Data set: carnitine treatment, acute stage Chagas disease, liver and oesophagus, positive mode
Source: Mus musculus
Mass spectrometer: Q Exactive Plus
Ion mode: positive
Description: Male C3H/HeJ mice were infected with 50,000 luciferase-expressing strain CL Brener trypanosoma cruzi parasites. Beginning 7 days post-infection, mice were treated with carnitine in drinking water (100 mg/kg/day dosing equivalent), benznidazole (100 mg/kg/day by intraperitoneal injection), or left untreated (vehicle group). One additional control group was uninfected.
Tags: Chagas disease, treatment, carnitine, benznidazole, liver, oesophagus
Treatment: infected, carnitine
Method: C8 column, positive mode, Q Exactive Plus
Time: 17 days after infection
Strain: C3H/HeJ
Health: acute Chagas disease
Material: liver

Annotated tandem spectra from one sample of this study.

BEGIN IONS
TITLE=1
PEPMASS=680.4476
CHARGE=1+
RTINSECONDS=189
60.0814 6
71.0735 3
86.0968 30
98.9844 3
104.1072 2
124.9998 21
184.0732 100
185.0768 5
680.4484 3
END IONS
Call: Ion formula C34H67NO10P+; adduct and structure open.
Fragment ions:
  680.4484 = C34H67NO10P+ (precursor)
  184.0732 = C5H15NO4P+
  124.9998 = C2H6O4P+
  86.0968 = C5H12N+
  60.0814 = C3H10N+

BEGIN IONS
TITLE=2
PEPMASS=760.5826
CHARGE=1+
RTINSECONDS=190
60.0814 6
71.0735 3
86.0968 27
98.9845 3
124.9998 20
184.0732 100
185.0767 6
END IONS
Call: Fragments are those of a phosphatidylcholine. Mass fits PC 34:1, C42H82NO8P, as [M+H]+.
Fragment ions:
  184.0732 = C5H15NO4P+
  124.9998 = C2H6O4P+
  86.0968 = C5H12N+
  60.0814 = C3H10N+

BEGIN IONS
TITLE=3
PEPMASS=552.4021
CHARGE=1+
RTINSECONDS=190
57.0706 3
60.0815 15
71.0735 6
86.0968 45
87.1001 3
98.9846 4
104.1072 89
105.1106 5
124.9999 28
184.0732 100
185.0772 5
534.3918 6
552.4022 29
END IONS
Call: LPC 20:0, C28H58NO7P, [M+H]+; lysophosphatidylcholine by its class-specific fragments.
Fragment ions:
  552.4022 = C28H59NO7P+ (precursor)
  534.3918 = C28H57NO6P+
  184.0732 = C5H15NO4P+
  124.9999 = C2H6O4P+
  104.1072 = C5H14NO+
  86.0968 = C5H12N+
  60.0815 = C3H10N+

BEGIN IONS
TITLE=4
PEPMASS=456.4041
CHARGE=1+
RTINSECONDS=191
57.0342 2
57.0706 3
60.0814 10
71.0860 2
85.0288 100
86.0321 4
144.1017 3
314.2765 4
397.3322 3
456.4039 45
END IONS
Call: CAR 20:0, C27H53NO4, [M+H]+; acylcarnitine by its class-specific fragments.
Fragment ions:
  456.4039 = C27H54NO4+ (precursor)
  85.0288 = C4H5O2+
  60.0814 = C3H10N+

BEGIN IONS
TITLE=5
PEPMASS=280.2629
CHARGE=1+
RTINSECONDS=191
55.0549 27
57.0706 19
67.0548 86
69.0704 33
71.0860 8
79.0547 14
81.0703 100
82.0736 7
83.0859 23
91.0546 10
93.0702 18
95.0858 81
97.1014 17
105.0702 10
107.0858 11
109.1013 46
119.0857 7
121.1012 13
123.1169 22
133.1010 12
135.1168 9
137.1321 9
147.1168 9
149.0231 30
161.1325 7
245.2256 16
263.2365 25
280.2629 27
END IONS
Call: Ion formula C18H34NO+; adduct and structure open. Likely class: Fatty Acyls.
Fragment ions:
  280.2629 = C18H34NO+ (precursor)
  263.2365 = C18H31O+
  245.2256 = C18H29+
  147.1168 = C11H15+
  137.1321 = C10H17+
  135.1168 = C10H15+
  133.1010 = C10H13+
  123.1169 = C9H15+
  121.1012 = C9H13+
  119.0857 = C9H11+
  109.1013 = C8H13+
  107.0858 = C8H11+
  105.0702 = C8H9+
  97.1014 = C7H13+
  95.0858 = C7H11+
  93.0702 = C7H9+
  91.0546 = C7H7+
  83.0859 = C6H11+
  81.0703 = C6H9+
  79.0547 = C6H7+
  71.0860 = C5H11+
  69.0704 = C5H9+
  67.0548 = C5H7+
  57.0706 = C4H9+
  55.0549 = C4H7+

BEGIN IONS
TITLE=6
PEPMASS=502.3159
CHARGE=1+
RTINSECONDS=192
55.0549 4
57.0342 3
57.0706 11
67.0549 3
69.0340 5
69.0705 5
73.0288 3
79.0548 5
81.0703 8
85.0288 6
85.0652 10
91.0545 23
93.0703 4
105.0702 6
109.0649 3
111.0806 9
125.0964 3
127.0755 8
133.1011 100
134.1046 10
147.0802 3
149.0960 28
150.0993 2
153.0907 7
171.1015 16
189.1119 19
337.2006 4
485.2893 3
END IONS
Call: Level 3: C29H40O6 | [M+NH4]+ | CCCc1ccc(C2OC(C(O)CO)C3OC(c4ccc(CCC)cc4)OC(CCC)C3O2)cc1 or isomer.
Fragment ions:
  485.2893 = C29H41O6+
  189.1119 = C9H17O4+
  171.1015 = C9H15O3+
  153.0907 = C9H13O2+
  149.0960 = C10H13O+
  147.0802 = C10H11O+
  133.1011 = C10H13+
  109.0649 = C7H9O+
  105.0702 = C8H9+
  91.0545 = C7H7+
  85.0652 = C5H9O+
  79.0548 = C6H7+

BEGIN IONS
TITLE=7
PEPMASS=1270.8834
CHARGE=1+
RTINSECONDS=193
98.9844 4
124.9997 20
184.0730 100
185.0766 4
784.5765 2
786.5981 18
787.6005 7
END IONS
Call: Unassigned.

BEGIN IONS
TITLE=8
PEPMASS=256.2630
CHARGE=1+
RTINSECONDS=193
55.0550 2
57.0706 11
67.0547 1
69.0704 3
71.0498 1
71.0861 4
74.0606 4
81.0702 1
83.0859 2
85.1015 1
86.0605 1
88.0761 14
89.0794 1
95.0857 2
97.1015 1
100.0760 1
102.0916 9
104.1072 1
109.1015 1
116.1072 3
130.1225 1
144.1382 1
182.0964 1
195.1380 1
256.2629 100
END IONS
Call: C16H33NO, seen as [M+H]+. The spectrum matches Palmitamide, CCCCCCCCCCCCCCCC(N)=O (MSI level 2). Chain isomers are possible.
Fragment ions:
  256.2629 = C16H34NO+ (precursor)
  130.1225 = C7H16NO+
  116.1072 = C6H14NO+
  102.0916 = C5H12NO+
  100.0760 = C5H10NO+
  97.1015 = C7H13+
  95.0857 = C7H11+
  88.0761 = C4H10NO+
  86.0605 = C4H8NO+
  85.1015 = C6H13+
  83.0859 = C6H11+
  81.0702 = C6H9+
  74.0606 = C3H8NO+
  71.0861 = C5H11+
  71.0498 = C4H7O+
  69.0704 = C5H9+
  67.0547 = C5H7+
  57.0706 = C4H9+
  55.0550 = C4H7+

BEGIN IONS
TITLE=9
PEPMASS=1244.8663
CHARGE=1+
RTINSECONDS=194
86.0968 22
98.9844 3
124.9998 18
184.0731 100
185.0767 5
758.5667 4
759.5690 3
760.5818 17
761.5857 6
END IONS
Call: Unassigned.

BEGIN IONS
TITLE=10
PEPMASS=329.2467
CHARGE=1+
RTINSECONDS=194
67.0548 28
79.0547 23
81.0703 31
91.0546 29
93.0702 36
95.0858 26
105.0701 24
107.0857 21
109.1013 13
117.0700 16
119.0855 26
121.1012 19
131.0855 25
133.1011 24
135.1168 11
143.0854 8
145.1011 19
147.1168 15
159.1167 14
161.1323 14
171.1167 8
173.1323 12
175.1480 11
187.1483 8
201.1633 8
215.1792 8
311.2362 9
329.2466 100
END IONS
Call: Ion formula C22H33O2+; adduct and structure open.
Fragment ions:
  329.2466 = C22H33O2+ (precursor)
  311.2362 = C22H31O+
  215.1792 = C16H23+
  201.1633 = C15H21+
  187.1483 = C14H19+
  175.1480 = C13H19+
  173.1323 = C13H17+
  171.1167 = C13H15+
  161.1323 = C12H17+
  159.1167 = C12H15+
  147.1168 = C11H15+
  145.1011 = C11H13+
  143.0854 = C11H11+
  135.1168 = C10H15+
  133.1011 = C10H13+
  131.0855 = C10H11+
  121.1012 = C9H13+
  119.0855 = C9H11+
  117.0700 = C9H9+
  109.1013 = C8H13+
  107.0857 = C8H11+
  105.0701 = C8H9+
  95.0858 = C7H11+
  93.0702 = C7H9+
  91.0546 = C7H7+
  81.0703 = C6H9+
  79.0547 = C6H7+
  67.0548 = C5H7+

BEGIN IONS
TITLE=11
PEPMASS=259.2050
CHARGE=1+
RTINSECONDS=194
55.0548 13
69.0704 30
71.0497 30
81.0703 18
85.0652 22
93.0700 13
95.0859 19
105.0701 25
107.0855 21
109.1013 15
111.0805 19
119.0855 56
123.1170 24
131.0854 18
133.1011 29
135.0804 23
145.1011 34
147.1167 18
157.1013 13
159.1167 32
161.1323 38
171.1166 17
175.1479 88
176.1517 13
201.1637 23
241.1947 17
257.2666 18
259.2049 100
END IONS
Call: Ion formula C18H27O+; adduct and structure open.
Fragment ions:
  259.2049 = C18H27O+ (precursor)
  241.1947 = C18H25+
  201.1637 = C15H21+
  175.1479 = C13H19+
  171.1166 = C13H15+
  161.1323 = C12H17+
  159.1167 = C12H15+
  157.1013 = C12H13+
  147.1167 = C11H15+
  145.1011 = C11H13+
  135.0804 = C9H11O+
  133.1011 = C10H13+
  131.0854 = C10H11+
  123.1170 = C9H15+
  119.0855 = C9H11+
  111.0805 = C7H11O+
  109.1013 = C8H13+
  107.0855 = C8H11+
  105.0701 = C8H9+
  95.0859 = C7H11+
  93.0700 = C7H9+
  85.0652 = C5H9O+
  81.0703 = C6H9+
  71.0497 = C4H7O+
  69.0704 = C5H9+
  55.0548 = C4H7+

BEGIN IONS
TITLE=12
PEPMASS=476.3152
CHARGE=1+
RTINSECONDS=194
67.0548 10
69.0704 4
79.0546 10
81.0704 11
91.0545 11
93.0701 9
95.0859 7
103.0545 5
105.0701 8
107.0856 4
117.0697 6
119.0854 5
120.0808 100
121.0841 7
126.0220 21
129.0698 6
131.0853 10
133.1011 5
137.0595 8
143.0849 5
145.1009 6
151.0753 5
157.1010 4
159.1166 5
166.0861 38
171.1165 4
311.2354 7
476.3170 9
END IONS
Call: Level 3: C31H41NO3 | [M+H]+ | FA 22:6 amide of phenylalanine or isomer.
Fragment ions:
  476.3170 = C31H42NO3+ (precursor)
  171.1165 = C13H15+
  166.0861 = C9H12NO2+
  159.1166 = C12H15+
  157.1010 = C12H13+
  145.1009 = C11H13+
  143.0849 = C11H11+
  133.1011 = C10H13+
  131.0853 = C10H11+
  129.0698 = C10H9+
  120.0808 = C8H10N+
  119.0854 = C9H11+
  117.0697 = C9H9+
  107.0856 = C8H11+
  105.0701 = C8H9+
  103.0545 = C8H7+
  95.0859 = C7H11+
  93.0701 = C7H9+
  91.0545 = C7H7+
  81.0704 = C6H9+
  79.0546 = C6H7+
  69.0704 = C5H9+
  67.0548 = C5H7+

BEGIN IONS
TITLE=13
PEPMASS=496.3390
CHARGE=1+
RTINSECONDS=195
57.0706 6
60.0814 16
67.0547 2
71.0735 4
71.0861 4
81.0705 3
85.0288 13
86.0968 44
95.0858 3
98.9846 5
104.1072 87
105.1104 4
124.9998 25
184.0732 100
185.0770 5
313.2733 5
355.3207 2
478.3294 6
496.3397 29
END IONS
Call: Level 3: LPC 16:0 | C24H50NO7P | [M+H]+.
Fragment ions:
  496.3397 = C24H51NO7P+ (precursor)
  478.3294 = C24H49NO6P+
  313.2733 = C19H37O3+
  184.0732 = C5H15NO4P+
  124.9998 = C2H6O4P+
  104.1072 = C5H14NO+
  98.9846 = H4O4P+
  86.0968 = C5H12N+
  85.0288 = C4H5O2+
  71.0861 = C5H11+
  60.0814 = C3H10N+
  57.0706 = C4H9+

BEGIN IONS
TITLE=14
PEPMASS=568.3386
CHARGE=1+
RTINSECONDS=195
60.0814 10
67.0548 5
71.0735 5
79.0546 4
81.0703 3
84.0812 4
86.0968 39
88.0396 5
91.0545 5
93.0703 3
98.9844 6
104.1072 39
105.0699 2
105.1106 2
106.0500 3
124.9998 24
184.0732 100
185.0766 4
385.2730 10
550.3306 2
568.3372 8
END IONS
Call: Lipid: LPC 22:6 (C30H50NO7P, [M+H]+). Double-bond position and branching are not determined.
Fragment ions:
  568.3372 = C30H51NO7P+ (precursor)
  184.0732 = C5H15NO4P+
  124.9998 = C2H6O4P+
  104.1072 = C5H14NO+
  98.9844 = H4O4P+
  91.0545 = C7H7+
  88.0396 = C3H6NO2+
  86.0968 = C5H12N+
  67.0548 = C5H7+
  60.0814 = C3H10N+

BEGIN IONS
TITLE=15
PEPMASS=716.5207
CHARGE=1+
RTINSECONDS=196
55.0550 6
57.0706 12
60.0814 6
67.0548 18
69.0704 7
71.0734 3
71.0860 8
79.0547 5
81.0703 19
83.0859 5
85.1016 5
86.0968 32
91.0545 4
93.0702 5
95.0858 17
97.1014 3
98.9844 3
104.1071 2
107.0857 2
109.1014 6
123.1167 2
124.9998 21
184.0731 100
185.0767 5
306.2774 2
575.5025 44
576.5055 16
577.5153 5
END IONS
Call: Ion formula C39H75NO8P+; adduct and structure open.
Fragment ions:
  575.5025 = C37H67O4+
  184.0731 = C5H15NO4P+
  124.9998 = C2H6O4P+
  109.1014 = C8H13+
  95.0858 = C7H11+
  93.0702 = C7H9+
  86.0968 = C5H12N+
  85.1016 = C6H13+
  83.0859 = C6H11+
  81.0703 = C6H9+
  79.0547 = C6H7+
  71.0860 = C5H11+
  69.0704 = C5H9+
  67.0548 = C5H7+
  60.0814 = C3H10N+
  57.0706 = C4H9+
  55.0550 = C4H7+

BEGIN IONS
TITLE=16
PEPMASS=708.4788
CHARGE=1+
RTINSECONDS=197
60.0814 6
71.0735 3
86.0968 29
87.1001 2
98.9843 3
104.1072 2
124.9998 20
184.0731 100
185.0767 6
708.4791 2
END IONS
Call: Ion formula C36H71NO10P+; adduct and structure open.
Fragment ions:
  708.4791 = C36H71NO10P+ (precursor)
  184.0731 = C5H15NO4P+
  124.9998 = C2H6O4P+
  86.0968 = C5H12N+
  60.0814 = C3H10N+

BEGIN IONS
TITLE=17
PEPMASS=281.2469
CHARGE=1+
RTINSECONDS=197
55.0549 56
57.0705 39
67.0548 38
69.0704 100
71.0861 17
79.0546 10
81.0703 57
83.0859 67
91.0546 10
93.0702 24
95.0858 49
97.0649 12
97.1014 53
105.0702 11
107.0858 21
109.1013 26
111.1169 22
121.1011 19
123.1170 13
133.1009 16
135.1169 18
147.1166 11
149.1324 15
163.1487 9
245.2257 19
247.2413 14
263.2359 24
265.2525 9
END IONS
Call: Ion formula C18H33O2+; adduct and structure open. Likely class: Fatty Acyls.
Fragment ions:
  245.2257 = C18H29+
  163.1487 = C12H19+
  149.1324 = C11H17+
  147.1166 = C11H15+
  135.1169 = C10H15+
  133.1009 = C10H13+
  123.1170 = C9H15+
  121.1011 = C9H13+
  111.1169 = C8H15+
  109.1013 = C8H13+
  107.0858 = C8H11+
  105.0702 = C8H9+
  97.1014 = C7H13+
  97.0649 = C6H9O+
  95.0858 = C7H11+
  93.0702 = C7H9+
  91.0546 = C7H7+
  83.0859 = C6H11+
  81.0703 = C6H9+
  79.0546 = C6H7+
  71.0861 = C5H11+
  69.0704 = C5H9+
  67.0548 = C5H7+
  57.0705 = C4H9+
  55.0549 = C4H7+

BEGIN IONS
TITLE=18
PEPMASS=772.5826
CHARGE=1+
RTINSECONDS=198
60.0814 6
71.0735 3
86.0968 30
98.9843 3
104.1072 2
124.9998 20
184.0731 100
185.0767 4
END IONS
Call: Ion formula C43H83NO8P+; adduct and structure open. Likely class: Glycerophospholipids.
Fragment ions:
  184.0731 = C5H15NO4P+
  124.9998 = C2H6O4P+
  86.0968 = C5H12N+
  60.0814 = C3H10N+

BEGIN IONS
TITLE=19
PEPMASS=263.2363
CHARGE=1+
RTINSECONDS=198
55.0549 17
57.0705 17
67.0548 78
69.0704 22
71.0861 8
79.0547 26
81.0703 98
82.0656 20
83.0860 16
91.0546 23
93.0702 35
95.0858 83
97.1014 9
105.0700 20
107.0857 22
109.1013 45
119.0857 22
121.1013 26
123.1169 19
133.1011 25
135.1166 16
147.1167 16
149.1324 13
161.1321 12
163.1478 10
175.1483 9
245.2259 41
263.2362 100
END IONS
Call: Ion formula C18H31O+; adduct and structure open. Likely class: Fatty Acyls.
Fragment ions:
  263.2362 = C18H31O+ (precursor)
  245.2259 = C18H29+
  175.1483 = C13H19+
  163.1478 = C12H19+
  161.1321 = C12H17+
  149.1324 = C11H17+
  147.1167 = C11H15+
  135.1166 = C10H15+
  133.1011 = C10H13+
  123.1169 = C9H15+
  121.1013 = C9H13+
  119.0857 = C9H11+
  109.1013 = C8H13+
  107.0857 = C8H11+
  105.0700 = C8H9+
  97.1014 = C7H13+
  95.0858 = C7H11+
  93.0702 = C7H9+
  91.0546 = C7H7+
  83.0860 = C6H11+
  81.0703 = C6H9+
  79.0547 = C6H7+
  71.0861 = C5H11+
  69.0704 = C5H9+
  67.0548 = C5H7+
  57.0705 = C4H9+
  55.0549 = C4H7+

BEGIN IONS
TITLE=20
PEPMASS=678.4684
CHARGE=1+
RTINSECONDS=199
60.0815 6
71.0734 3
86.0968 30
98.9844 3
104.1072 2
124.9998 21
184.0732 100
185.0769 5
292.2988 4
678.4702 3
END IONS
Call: Ion formula C35H69NO9P+; adduct and structure open.
Fragment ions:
  678.4702 = C35H69NO9P+ (precursor)
  184.0732 = C5H15NO4P+
  124.9998 = C2H6O4P+
  86.0968 = C5H12N+
  60.0815 = C3H10N+
